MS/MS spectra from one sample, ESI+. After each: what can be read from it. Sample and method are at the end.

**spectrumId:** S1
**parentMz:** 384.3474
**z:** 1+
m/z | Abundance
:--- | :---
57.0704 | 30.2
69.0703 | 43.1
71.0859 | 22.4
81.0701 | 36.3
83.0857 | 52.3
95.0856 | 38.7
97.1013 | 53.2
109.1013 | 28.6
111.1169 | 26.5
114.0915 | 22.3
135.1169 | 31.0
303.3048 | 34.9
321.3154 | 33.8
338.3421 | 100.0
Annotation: Ion C23H46NO3+, likely [M+H]+ of C23H45NO3; structure open. RT = 6.8 min

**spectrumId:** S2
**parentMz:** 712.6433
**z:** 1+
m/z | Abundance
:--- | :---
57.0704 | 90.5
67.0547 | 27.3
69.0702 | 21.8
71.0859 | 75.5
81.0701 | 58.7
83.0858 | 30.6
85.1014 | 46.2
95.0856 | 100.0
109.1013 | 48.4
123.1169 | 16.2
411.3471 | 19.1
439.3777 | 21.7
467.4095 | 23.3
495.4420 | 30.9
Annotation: Level 3: TG 40:0 | C43H82O6 | [M+NH4]+. Sum composition; the individual chains are not resolved. RT = 6.8 min

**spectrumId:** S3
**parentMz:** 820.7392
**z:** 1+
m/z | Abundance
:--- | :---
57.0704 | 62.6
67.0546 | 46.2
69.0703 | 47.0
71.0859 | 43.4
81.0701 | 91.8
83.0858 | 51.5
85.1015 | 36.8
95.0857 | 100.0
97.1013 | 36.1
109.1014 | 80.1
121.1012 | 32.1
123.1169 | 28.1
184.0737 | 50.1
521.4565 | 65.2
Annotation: triacylglycerol; TG 48:2; C51H94O6; [M+NH4]+. Sum composition; the individual chains are not resolved. RT = 6.5 min

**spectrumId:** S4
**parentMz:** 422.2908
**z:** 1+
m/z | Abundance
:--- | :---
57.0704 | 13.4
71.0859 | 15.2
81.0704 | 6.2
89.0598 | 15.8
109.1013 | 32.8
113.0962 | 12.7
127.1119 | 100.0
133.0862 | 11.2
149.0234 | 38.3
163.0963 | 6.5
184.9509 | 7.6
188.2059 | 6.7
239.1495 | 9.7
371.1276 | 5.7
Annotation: The ion is C24H40NO5+. RT = 6.3 min.
Chance of each structure for C24H36O5 [M+NH4]+: CCCCC(CC)COC(=O)c1ccccc1C(=O)OCC(CC)CCC(C)=O (in silico), p=11%; something else, p=89%

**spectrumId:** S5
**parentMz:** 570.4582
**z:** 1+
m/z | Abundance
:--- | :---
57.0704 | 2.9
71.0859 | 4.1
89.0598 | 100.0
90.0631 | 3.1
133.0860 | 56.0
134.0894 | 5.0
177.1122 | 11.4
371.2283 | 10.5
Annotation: Ion C29H64NO9+, likely [M+NH4]+ of C29H60O9; structure open. RT = 6.1 min.
Chance of each structure for C29H60O9 [M+NH4]+: CCCCCCCCCCCC(C)OCCOCCOCCOCCOCCOCCOCCOCCO, p=26%; CCCCCCCCCCCCCOCCOCCOCCOCCOCCOCCOCCOCCO, p=14%; CCCCCCCCCCC(CC)OCCOCCOCCOCCOCCOCCOCCOCCO (in silico), p=4%; CCCCCCC(CCCCCC)OCCOCCOCCOCCOCCOCCOCCOCCO (in silico), p=3%; something else, p=53%

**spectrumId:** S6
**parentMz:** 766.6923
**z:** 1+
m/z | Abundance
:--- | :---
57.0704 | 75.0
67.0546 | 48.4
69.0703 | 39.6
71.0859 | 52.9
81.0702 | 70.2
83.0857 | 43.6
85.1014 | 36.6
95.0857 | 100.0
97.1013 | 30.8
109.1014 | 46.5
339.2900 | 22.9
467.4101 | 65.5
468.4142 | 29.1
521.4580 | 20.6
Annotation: Lipid: TG 44:1 (C47H88O6, [M+NH4]+). Only the total of carbons and double bonds is known. RT = 6.5 min

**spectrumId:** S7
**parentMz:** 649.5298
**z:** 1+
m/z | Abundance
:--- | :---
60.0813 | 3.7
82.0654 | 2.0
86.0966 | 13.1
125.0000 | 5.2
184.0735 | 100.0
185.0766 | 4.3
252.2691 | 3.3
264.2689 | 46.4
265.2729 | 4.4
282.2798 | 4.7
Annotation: Lipid: SM 30:0;O2 (C35H73N2O6P, [M+H]+). RT = 6.9 min

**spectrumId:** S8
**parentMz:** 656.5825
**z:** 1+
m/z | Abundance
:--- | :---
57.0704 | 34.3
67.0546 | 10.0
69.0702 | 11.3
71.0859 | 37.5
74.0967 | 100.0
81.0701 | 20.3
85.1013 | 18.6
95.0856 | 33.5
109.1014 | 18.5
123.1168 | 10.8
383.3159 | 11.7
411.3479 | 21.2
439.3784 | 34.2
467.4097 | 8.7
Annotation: The ion is C39H78NO6+. Likely class: Glycerolipids. RT = 6.8 min

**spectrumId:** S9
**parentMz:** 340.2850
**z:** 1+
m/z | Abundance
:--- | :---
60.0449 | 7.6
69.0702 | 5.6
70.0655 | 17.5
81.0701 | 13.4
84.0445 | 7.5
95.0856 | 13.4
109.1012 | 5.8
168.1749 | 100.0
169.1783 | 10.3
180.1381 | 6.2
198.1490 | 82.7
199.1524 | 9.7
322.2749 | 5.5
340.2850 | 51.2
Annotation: The ion is C20H38NO3+. RT = 6.9 min

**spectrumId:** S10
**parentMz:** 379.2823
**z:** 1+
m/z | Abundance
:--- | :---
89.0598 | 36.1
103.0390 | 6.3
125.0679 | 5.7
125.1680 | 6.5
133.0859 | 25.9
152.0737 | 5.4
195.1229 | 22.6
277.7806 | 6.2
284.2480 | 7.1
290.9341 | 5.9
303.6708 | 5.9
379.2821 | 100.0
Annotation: Ion C21H40NaO4+, likely [M+Na]+ of C21H40O4; structure open. RT = 6.4 min

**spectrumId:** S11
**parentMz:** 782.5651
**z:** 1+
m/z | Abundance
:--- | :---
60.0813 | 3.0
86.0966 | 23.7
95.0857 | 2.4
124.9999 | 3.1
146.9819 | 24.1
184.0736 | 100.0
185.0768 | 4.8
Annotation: The ion is C42H82NNaO8P+. RT = 6.5 min

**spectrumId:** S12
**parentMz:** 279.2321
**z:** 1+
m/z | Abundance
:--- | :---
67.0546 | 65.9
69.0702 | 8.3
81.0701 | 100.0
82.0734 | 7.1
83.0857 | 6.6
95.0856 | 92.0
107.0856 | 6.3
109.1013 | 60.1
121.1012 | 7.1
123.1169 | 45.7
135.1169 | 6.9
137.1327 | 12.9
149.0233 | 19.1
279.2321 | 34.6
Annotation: The ion is C18H31O2+. RT = 6.1 min

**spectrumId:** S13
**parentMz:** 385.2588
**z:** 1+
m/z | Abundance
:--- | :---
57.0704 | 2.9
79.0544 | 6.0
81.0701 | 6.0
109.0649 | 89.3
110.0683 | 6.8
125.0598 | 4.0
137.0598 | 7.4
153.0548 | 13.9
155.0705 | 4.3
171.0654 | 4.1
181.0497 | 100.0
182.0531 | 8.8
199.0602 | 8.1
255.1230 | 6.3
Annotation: Ion C21H37O6+, likely [M+H]+ of C21H36O6; structure open. RT = 6.4 min.
Chance of each structure for C21H36O6 [M+H]+: tributyl cyclohexane-1,2,3-tricarboxylate, CCCCOC(=O)C1CCCC(C(=O)OCCCC)C1C(=O)OCCCC, p=22%; tributyl cyclohexane-1,2,4-tricarboxylate, CCCCOC(=O)C1CCC(C(=O)OCCCC)C(C(=O)OCCCC)C1, p=15%; tris(2-methylpropyl) cyclohexane-1,2,3-tricarboxylate, CC(C)COC(=O)C1CCCC(C(=O)OCC(C)C)C1C(=O)OCC(C)C, p=9%; tributyl cyclohexane-1,3,5-tricarboxylate, CCCCOC(=O)C1CC(C(=O)OCCCC)CC(C(=O)OCCCC)C1, p=6%; tris(2-methylpropyl) cyclohexane-1,2,4-tricarboxylate, CC(C)COC(=O)C1CCC(C(=O)OCC(C)C)C(C(=O)OCC(C)C)C1, p=6%; something else, p=42%

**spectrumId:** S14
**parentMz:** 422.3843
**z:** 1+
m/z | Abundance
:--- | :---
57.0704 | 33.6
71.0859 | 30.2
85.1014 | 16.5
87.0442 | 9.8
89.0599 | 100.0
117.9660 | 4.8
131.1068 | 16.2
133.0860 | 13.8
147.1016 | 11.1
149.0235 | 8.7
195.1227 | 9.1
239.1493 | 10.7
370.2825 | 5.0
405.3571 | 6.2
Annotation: Ion C23H52NO5+, likely [M+NH4]+ of C23H48O5; structure open. Likely class: Organooxygen compounds. RT = 6.7 min.
Chance of each structure for C23H48O5 [M+NH4]+: 2-[2-[2-(2-pentadecoxyethoxy)ethoxy]ethoxy]ethanol, CCCCCCCCCCCCCCCOCCOCCOCCOCCO, p=45%; CCCCCCCCCCCCCOCC(C)OCC(C)OCCOCCO, p=4%; something else, p=51%

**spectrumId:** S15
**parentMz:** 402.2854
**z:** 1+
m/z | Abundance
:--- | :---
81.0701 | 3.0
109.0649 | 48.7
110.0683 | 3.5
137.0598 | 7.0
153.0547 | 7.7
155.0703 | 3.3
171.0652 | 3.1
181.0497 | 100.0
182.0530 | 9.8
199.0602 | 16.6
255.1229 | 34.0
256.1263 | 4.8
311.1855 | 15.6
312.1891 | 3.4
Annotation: Ion C21H40NO6+, likely [M+NH4]+ of C21H36O6; structure open. RT = 6.4 min.
Chance of each structure for C21H36O6 [M+NH4]+: tributyl cyclohexane-1,2,4-tricarboxylate, CCCCOC(=O)C1CCC(C(=O)OCCCC)C(C(=O)OCCCC)C1, p=22%; tributyl cyclohexane-1,2,3-tricarboxylate, CCCCOC(=O)C1CCCC(C(=O)OCCCC)C1C(=O)OCCCC, p=13%; tributyl cyclohexane-1,3,5-tricarboxylate, CCCCOC(=O)C1CC(C(=O)OCCCC)CC(C(=O)OCCCC)C1, p=11%; tris(2-methylpropyl) cyclohexane-1,2,3-tricarboxylate, CC(C)COC(=O)C1CCCC(C(=O)OCC(C)C)C1C(=O)OCC(C)C, p=9%; tris(2-methylpropyl) cyclohexane-1,3,5-tricarboxylate, CC(C)COC(=O)C1CC(C(=O)OCC(C)C)CC(C(=O)OCC(C)C)C1, p=7%; something else, p=38%

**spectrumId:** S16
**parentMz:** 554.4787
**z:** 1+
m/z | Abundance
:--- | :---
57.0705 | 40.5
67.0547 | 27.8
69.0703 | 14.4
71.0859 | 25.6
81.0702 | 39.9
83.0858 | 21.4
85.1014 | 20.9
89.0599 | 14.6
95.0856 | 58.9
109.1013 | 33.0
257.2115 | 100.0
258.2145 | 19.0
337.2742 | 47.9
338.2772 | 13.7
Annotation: Lipid: DG 12:0_18:2 (C33H60O5, [M+NH4]+). Chain lengths come from the fragments; sn-positions and double-bond positions are open. RT = 6.6 min

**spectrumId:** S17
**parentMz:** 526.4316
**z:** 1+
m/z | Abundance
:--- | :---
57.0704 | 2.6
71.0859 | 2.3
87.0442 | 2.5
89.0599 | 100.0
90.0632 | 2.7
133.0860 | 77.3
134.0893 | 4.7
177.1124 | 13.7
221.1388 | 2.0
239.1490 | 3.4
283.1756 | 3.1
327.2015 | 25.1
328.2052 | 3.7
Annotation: Ion C27H60NO8+, likely [M+NH4]+ of C27H56O8; structure open. RT = 6.1 min.
Chance of each structure for C27H56O8 [M+NH4]+: CCCCCCCCCCCCCOCCOCCOCCOCCOCCOCCOCCO, p=19%; CCCCCCCCCCCC(C)OCCOCCOCCOCCOCCOCCOCCO (in silico), p=10%; something else, p=71%

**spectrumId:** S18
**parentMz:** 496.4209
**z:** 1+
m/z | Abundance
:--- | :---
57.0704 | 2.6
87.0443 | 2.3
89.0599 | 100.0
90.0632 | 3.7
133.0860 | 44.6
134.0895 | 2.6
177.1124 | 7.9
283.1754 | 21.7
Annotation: Ion C26H58NO7+, likely [M+NH4]+ of C26H54O7; structure open. RT = 6.3 min.
Chance of each structure for C26H54O7 [M+NH4]+: 3,6,9,12,15,18-Hexaoxadotriacontan-1-ol, CCCCCCCCCCCCCCOCCOCCOCCOCCOCCOCCO, p=30%; CCCCCCCCCCCCC(C)OCCOCCOCCOCCOCCOCCO (in silico), p=7%; something else, p=63%

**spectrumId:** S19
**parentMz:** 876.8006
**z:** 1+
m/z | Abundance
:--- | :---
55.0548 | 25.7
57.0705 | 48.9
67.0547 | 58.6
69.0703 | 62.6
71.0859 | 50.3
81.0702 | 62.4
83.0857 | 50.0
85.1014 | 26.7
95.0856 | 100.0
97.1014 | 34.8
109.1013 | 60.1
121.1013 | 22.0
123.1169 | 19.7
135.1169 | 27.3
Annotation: Ion formula probably C55H106NO6+. RT = 6.6 min

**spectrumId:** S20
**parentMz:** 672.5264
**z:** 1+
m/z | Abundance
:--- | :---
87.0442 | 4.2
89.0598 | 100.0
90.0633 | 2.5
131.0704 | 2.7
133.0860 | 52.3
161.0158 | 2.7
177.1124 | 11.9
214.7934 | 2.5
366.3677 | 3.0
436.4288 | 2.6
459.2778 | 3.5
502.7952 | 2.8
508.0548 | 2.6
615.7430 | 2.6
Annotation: Ion C34H74NO11+, likely [M+NH4]+ of C34H70O11; structure open. Likely class: Organooxygen compounds. RT = 6.2 min.
Chance of each structure for C34H70O11 [M+NH4]+: CCCCCCCCCCCCCCOCCOCCOCCOCCOCCOCCOCCOCCOCCOCCO, p=28%; CCCCCCCCCCCCC(C)OCCOCCOCCOCCOCCOCCOCCOCCOCCOCCO (in silico), p=5%; something else, p=67%

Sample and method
Sample origin: Homo sapiens
MS platform: Q Exactive
Run details: material: human milk
MassIVE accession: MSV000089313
